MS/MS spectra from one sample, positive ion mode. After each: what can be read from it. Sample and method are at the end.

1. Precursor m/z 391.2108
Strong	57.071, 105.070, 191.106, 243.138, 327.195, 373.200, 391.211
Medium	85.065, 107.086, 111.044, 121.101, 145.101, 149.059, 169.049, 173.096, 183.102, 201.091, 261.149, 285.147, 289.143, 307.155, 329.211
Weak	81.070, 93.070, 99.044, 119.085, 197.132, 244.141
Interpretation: Fragments: 243.138 C16H19O2+, 57.071 C4H9+. Likely formula C22H30O6 ([M+H]+, ion C22H31O6+). Energy setting: 27.5.

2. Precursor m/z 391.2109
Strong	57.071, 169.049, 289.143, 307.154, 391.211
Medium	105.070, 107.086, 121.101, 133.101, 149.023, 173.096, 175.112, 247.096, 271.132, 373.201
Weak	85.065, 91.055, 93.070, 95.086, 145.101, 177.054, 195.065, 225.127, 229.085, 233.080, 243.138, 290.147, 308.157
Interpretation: Likely formula C22H30O6 ([M+H]+, ion C22H31O6+). Energy setting: 27.5.

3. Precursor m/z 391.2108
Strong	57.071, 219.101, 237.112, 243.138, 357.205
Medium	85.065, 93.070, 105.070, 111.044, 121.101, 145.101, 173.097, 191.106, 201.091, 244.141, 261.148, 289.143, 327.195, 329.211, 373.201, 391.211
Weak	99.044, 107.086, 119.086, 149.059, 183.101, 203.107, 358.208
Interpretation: Fragments: 243.138 C16H19O2+, 57.071 C4H9+. Likely formula C22H30O6 ([M+H]+, ion C22H31O6+). Energy setting: 27.5.

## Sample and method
Species named by the depositors: Hypericum longistylum
MS platform: Q Exactive
Title: Reference metabolome of Hypericum longistylum, several tissues, redundant spectra removed
